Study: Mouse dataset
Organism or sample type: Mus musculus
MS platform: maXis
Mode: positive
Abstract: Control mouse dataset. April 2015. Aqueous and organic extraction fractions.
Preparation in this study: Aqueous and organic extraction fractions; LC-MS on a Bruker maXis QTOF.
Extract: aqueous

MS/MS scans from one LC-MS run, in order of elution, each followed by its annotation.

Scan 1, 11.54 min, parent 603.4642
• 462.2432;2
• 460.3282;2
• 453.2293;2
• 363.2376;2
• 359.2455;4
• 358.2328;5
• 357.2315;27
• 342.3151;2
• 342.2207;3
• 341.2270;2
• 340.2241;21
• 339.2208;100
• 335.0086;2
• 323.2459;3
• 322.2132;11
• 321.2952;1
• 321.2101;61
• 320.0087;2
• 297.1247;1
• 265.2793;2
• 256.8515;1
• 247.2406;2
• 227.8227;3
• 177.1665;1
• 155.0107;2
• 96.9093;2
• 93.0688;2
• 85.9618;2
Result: Unknown.

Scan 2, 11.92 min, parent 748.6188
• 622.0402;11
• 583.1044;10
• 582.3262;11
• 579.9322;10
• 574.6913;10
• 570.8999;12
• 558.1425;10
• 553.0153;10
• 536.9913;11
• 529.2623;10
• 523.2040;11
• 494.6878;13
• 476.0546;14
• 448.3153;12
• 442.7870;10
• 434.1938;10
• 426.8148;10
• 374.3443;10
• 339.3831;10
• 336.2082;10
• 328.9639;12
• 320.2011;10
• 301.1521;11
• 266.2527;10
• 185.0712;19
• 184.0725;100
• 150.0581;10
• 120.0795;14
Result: Level 3: PC O-34:0 | C42H86NO7P | [M+H]+.
Assigned peaks: 448.3153 C23H47NO5P+ | 184.0725 C5H15NO4P+ | 120.0795 C8H10N+

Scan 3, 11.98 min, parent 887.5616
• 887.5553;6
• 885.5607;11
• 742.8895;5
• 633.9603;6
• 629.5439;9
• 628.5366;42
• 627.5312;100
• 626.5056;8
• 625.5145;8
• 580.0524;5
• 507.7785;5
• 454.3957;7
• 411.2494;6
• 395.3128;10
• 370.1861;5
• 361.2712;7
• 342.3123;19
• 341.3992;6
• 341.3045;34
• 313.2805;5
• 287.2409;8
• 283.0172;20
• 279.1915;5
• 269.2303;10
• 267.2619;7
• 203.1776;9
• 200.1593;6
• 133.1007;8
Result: Ion C47H84O13P+, likely [M+H]+ of C47H83O13P; structure open. Confidence 0.91.
Assigned peaks: 887.5553 C47H84O13P+ precursor | 627.5312 C41H71O4+ | 395.3128 C24H43O4+ | 361.2712 C23H37O3+ | 341.3045 C21H41O3+ | 203.1776 C15H23+ | 133.1007 C10H13+

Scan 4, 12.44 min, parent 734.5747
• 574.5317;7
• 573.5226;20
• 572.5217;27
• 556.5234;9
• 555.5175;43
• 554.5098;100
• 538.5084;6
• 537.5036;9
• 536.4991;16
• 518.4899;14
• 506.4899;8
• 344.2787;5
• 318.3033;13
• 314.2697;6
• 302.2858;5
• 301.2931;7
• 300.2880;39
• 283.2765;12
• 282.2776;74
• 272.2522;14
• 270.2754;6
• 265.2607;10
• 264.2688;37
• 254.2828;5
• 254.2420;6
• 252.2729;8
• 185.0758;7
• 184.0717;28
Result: Ion C40H80NO10+, likely [M+H]+ of C40H79NO10; structure open. Likely class: Sphingolipids. Confidence 0.94.
Assigned peaks: 573.5226 C38H69O3+ loss of C2H11NO7 | 572.5217 C34H70NO5+ loss of C6H10O5 | 554.5098 C34H68NO4+ loss of C6H12O6 | 537.5036 C38H65O+ loss of C2H15NO9 | 536.4991 C34H66NO3+ loss of C6H14O7 | 506.4899 C33H64NO2+ | 344.2787 C19H38NO4+ | 314.2697 C18H36NO3+ | 300.2880 C18H38NO2+ | 282.2776 C18H36NO+ | 264.2688 C18H34N+ | 254.2828 C17H36N+ | 184.0717 C9H12O4+•

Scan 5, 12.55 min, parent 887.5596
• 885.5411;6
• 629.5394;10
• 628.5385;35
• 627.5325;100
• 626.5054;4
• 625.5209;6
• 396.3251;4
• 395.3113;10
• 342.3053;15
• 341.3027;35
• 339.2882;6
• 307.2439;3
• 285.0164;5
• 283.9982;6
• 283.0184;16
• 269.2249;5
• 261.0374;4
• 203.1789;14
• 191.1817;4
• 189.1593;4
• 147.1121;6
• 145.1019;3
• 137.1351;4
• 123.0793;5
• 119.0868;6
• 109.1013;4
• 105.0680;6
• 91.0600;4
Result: Ion C47H84O13P+, likely [M+H]+ of C47H83O13P; structure open. Confidence 0.93.
Assigned peaks: 627.5325 C41H71O4+ | 625.5209 C41H69O4+ | 395.3113 C24H43O4+ | 341.3027 C21H41O3+ | 339.2882 C21H39O3+ | 283.0184 C8H12O9P+ | 269.2249 C20H29+ | 203.1789 C15H23+ | 123.0793 C8H11O+

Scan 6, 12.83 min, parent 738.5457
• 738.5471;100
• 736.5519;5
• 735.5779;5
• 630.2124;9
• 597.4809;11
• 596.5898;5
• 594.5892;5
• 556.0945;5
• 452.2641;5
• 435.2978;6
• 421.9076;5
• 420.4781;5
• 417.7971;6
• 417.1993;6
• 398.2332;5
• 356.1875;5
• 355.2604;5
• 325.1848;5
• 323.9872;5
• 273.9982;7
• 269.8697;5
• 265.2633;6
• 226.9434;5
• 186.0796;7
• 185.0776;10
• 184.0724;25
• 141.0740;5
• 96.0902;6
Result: Level 3: PC O-34:5 | C42H76NO7P | [M+H]+.
Assigned peaks: 738.5471 C42H77NO7P+ precursor | 435.2978 C26H44O3P+ | 417.1993 C20H34O7P+ | 398.2332 C24H32NO4+ | 184.0724 C5H15NO4P+

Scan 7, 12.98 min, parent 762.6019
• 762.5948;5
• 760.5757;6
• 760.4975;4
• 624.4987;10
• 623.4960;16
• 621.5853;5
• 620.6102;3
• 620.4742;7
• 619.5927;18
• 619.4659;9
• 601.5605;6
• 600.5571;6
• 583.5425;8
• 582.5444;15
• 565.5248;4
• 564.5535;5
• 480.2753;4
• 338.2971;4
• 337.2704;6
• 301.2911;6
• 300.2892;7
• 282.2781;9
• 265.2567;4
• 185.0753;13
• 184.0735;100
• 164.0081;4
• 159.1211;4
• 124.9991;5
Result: phosphatidylcholine; PC 34:0; C42H84NO8P; [M+H]+.
Assigned peaks: 762.5948 C42H85NO8P+ precursor | 624.4987 C33H71NO7P+ loss of C9H14O | 623.4960 C34H72O7P+ loss of C8H13NO | 619.4659 C34H68O7P+ loss of C8H17NO | 583.5425 C40H71O2+ loss of C2H14NO6P | 582.5444 C36H72NO4+ loss of C6H13O4P | 337.2704 C21H37O3+ | 300.2892 C18H38NO2+ | 282.2781 C18H36NO+ | 184.0735 C5H15NO4P+ | 124.9991 C2H6O4P+

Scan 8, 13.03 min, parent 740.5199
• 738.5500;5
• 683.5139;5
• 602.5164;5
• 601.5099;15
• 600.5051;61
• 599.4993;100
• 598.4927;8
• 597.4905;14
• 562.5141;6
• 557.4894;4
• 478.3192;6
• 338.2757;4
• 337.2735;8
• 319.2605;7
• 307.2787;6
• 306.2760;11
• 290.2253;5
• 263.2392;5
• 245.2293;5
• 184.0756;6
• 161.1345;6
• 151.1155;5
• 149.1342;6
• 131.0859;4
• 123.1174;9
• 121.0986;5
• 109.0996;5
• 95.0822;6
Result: Ion formula C41H75NO8P+; adduct and structure open. Likely class: Glycerophospholipids. Confidence 1.00.
Assigned peaks: 600.5051 C35H71NO4P+ loss of C6H4O4 | 599.4993 C39H67O4+ loss of C2H8NO4P | 598.4927 C35H69NO4P+ loss of C6H6O4 | 562.5141 C36H68NO3+ loss of C5H7O5P | 557.4894 C37H65O3+ loss of C4H10NO5P | 337.2735 C21H37O3+ | 319.2605 C21H35O2+ | 306.2760 C20H36NO+ | 184.0756 C12H10NO+ | 131.0859 C10H11+ | 123.1174 C9H15+ | 109.0996 C8H13+

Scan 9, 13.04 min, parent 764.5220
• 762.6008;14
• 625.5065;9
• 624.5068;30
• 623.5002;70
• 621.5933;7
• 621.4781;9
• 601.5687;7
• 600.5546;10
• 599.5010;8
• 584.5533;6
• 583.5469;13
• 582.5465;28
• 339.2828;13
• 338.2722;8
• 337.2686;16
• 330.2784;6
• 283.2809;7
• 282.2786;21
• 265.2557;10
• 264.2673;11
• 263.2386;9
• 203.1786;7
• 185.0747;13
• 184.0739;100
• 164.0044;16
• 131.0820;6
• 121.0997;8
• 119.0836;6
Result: Ion formula C43H75NO8P+; adduct and structure open. Likely class: Glycerophospholipids. Confidence 0.97.
Assigned peaks: 623.5002 C41H67O4+ loss of C2H8NO4P | 599.5010 C39H67O4+ loss of C4H8NO4P | 330.2784 C22H36NO+ | 282.2786 C18H36NO+ | 264.2673 C18H34N+ | 203.1786 C15H23+ | 121.0997 C9H13+

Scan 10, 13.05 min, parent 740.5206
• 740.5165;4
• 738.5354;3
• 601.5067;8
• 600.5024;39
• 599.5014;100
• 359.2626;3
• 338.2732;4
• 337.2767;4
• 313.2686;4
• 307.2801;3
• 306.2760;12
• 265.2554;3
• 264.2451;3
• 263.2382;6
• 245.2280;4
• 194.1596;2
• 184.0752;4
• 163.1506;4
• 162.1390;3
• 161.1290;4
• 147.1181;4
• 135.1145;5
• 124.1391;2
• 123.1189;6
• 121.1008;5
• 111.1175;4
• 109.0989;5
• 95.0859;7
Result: Ion C41H75NO8P+, likely [M+H]+ of C41H74NO8P; structure open. Likely class: Glycerophospholipids. Confidence 0.96.
Assigned peaks: 740.5165 C41H75NO8P+ precursor | 599.5014 C39H67O4+ loss of C2H8NO4P | 306.2760 C20H36NO+ | 121.1008 C9H13+ | 95.0859 C7H11+

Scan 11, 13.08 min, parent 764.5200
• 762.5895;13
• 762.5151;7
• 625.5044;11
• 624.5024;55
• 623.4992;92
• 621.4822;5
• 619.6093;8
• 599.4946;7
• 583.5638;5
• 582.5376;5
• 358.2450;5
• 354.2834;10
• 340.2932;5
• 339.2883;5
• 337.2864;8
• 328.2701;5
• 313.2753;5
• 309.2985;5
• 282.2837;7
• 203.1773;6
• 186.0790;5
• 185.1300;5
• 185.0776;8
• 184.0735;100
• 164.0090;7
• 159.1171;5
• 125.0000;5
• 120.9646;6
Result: Ion formula C43H75NO8P+; adduct and structure open. Likely class: Glycerophospholipids. Confidence 0.99.
Assigned peaks: 339.2883 C21H39O3+ | 203.1773 C15H23+ | 184.0735 C5H15NO4P+ | 164.0090 C4H7NO4P+ | 159.1171 C12H15+ | 125.0000 C2H6O4P+

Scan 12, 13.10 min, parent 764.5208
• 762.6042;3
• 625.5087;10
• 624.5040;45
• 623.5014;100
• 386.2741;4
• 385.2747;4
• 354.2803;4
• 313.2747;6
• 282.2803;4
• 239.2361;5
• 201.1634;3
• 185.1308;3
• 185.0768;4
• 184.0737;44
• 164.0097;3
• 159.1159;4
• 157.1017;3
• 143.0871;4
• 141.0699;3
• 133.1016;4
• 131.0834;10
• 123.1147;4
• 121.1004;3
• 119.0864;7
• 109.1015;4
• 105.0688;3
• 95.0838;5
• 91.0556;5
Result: Ion formula C43H75NO8P+; adduct and structure open. Likely class: Glycerophospholipids. Confidence 0.99.
Assigned peaks: 623.5014 C41H67O4+ loss of C2H8NO4P | 239.2361 C16H31O+ | 159.1159 C12H15+ | 109.1015 C8H13+

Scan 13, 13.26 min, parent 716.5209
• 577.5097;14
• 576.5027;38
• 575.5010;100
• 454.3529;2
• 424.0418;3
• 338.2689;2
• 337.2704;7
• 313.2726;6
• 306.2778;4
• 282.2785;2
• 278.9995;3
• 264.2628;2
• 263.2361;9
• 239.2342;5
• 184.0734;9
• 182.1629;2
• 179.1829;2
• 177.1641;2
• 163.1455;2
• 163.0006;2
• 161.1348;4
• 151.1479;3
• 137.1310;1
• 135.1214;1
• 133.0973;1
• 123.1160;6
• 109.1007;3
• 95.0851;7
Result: Ion formula C39H75NO8P+; adduct and structure open. Likely class: Glycerophospholipids. Confidence 0.99.
Assigned peaks: 575.5010 C37H67O4+ loss of C2H8NO4P | 337.2704 C21H37O3+ | 313.2726 C19H37O3+ | 263.2361 C18H31O+ | 184.0734 C5H15NO4P+ | 123.1160 C9H15+ | 95.0851 C7H11+

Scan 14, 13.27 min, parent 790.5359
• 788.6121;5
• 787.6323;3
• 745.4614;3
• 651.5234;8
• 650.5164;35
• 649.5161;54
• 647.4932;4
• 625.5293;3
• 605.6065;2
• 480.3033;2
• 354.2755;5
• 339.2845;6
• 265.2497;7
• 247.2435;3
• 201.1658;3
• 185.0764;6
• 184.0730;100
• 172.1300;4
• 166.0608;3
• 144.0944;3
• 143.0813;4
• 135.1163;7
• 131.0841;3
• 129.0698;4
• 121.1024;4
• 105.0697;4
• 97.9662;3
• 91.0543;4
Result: Ion formula C45H77NO8P+; adduct and structure open. Likely class: Glycerophospholipids. Confidence 1.00.
Assigned peaks: 649.5161 C43H69O4+ loss of C2H8NO4P | 265.2497 C18H33O+ | 184.0730 C5H15NO4P+ | 135.1163 C10H15+ | 129.0698 C10H9+

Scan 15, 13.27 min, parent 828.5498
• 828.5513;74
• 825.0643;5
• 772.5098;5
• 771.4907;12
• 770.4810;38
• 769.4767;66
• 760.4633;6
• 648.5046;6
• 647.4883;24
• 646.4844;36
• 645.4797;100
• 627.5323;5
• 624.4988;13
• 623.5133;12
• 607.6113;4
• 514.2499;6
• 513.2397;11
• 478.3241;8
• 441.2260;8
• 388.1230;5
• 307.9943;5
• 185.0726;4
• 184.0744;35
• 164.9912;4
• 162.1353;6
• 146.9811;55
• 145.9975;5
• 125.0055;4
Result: Ion formula C46H80NNaO8P+; adduct and structure open. Likely class: Glycerophospholipids. Confidence 0.98.
Assigned peaks: 828.5513 C46H80NNaO8P+ precursor | 771.4907 C43H73NaO8P+ loss of C3H7N | 770.4810 C43H72NaO8P+• | 769.4767 C43H71NaO8P+ loss of C3H9N | 514.2499 C23H42NNaO8P+ | 513.2397 C27H39NaO6P+ | 184.0744 C12H10NO+ | 164.9912 C2H7NaO5P+ | 146.9811 C2H5NaO4P+ | 145.9975 C2H6NNaO3P+

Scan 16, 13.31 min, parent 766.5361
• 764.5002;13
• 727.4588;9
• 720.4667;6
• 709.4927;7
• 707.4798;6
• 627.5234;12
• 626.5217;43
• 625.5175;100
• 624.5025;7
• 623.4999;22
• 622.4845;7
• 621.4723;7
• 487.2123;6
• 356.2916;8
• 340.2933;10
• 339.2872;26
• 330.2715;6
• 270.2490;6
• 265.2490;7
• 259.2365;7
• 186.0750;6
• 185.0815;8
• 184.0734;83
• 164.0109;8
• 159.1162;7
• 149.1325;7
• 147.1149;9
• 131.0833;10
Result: Ion formula C43H77NO8P+; adduct and structure open. Likely class: Glycerophospholipids. Confidence 0.98.
Assigned peaks: 625.5175 C41H69O4+ loss of C2H8NO4P | 356.2916 C24H38NO+ | 339.2872 C21H39O3+ | 185.0815 C9H13O4+ | 184.0734 C5H15NO4P+ | 164.0109 C4H7NO4P+ | 159.1162 C12H15+ | 149.1325 C11H17+

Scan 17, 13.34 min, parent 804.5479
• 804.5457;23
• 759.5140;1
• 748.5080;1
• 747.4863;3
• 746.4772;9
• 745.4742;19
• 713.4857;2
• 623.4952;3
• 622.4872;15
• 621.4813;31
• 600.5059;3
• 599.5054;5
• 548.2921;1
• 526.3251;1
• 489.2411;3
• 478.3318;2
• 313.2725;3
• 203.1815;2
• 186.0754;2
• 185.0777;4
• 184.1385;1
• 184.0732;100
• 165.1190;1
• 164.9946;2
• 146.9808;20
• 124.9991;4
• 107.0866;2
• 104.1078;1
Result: Ion formula C44H80NNaO8P+; adduct and structure open. Likely class: Glycerophospholipids. Confidence 0.98.
Assigned peaks: 804.5457 C44H80NNaO8P+ precursor | 745.4742 C41H71NaO8P+ loss of C3H9N | 146.9808 C2H5NaO4P+

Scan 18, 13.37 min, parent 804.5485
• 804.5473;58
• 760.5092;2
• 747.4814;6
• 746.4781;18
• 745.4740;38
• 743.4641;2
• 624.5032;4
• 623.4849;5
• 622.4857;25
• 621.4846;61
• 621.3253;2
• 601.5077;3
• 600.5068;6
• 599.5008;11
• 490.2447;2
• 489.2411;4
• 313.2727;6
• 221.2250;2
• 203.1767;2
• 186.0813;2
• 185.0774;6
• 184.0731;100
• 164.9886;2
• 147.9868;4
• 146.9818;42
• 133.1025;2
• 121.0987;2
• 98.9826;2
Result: Ion formula C44H80NNaO8P+; adduct and structure open. Likely class: Glycerophospholipids. Confidence 0.98.
Assigned peaks: 804.5473 C44H80NNaO8P+ precursor | 745.4740 C41H71NaO8P+ loss of C3H9N | 313.2727 C19H37O3+ | 146.9818 C2H5NaO4P+

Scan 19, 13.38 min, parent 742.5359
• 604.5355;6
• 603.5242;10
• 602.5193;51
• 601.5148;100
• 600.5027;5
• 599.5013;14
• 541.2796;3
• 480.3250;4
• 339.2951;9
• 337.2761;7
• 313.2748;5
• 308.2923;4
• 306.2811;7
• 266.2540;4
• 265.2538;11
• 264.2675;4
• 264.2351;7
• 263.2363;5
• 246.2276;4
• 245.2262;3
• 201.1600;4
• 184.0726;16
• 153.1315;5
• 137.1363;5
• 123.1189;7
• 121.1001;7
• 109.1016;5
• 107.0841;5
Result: Ion formula C41H77NO8P+; adduct and structure open. Likely class: Glycerophospholipids. Confidence 0.99.
Assigned peaks: 601.5148 C39H69O4+ loss of C2H8NO4P | 599.5013 C39H67O4+ loss of C2H10NO4P | 480.3250 C27H47NO4P+ | 308.2923 C20H38NO+ | 264.2675 C18H34N+ | 263.2363 C18H31O+ | 184.0726 C5H15NO4P+ | 121.1001 C9H13+ | 109.1016 C8H13+ | 107.0841 C8H11+

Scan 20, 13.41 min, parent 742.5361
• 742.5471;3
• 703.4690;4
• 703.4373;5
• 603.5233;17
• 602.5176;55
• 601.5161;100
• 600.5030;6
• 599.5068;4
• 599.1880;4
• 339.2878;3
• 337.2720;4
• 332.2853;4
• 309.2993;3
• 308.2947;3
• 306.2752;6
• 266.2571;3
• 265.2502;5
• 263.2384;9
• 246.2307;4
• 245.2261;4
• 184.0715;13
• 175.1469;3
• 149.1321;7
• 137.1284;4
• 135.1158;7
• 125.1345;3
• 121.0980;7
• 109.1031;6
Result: Ion formula C41H77NO8P+; adduct and structure open. Likely class: Glycerophospholipids. Confidence 0.99.
Assigned peaks: 601.5161 C39H69O4+ loss of C2H8NO4P | 265.2502 C18H33O+ | 245.2261 C18H29+ | 184.0715 C5H15NO4P+ | 149.1321 C11H17+ | 135.1158 C10H15+

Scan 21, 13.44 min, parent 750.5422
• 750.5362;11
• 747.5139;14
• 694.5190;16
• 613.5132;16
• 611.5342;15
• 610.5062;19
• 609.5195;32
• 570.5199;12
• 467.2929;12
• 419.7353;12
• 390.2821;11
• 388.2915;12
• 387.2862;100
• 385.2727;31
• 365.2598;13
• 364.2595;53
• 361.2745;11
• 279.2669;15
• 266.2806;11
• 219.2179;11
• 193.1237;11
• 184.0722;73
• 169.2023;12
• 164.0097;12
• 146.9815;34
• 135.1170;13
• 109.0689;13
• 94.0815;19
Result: Ion formula C43H77NO7P+; adduct and structure open. Confidence 0.96.
Assigned peaks: 750.5362 C43H77NO7P+ precursor | 694.5190 C40H73NO6P+ loss of C3H4O | 467.2929 C26H44O5P+ | 387.2862 C25H39O3+ | 361.2745 C23H37O3+ | 279.2669 C19H35O+ | 184.0722 C5H15NO4P+ | 164.0097 C4H7NO4P+ | 135.1170 C10H15+

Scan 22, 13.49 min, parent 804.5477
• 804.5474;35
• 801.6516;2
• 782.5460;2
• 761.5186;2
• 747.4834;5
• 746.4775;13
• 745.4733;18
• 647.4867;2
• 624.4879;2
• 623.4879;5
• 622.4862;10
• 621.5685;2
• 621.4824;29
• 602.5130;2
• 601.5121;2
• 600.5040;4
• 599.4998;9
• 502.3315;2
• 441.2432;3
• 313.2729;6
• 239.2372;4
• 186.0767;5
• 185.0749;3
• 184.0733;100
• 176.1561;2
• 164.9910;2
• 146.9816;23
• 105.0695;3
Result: Ion formula C44H80NNaO8P+; adduct and structure open. Likely class: Glycerophospholipids. Confidence 0.98.
Assigned peaks: 804.5474 C44H80NNaO8P+ precursor | 746.4775 C41H72NaO8P+• | 745.4733 C41H71NaO8P+ loss of C3H9N | 313.2729 C19H37O3+ | 239.2372 C16H31O+ | 146.9816 C2H5NaO4P+
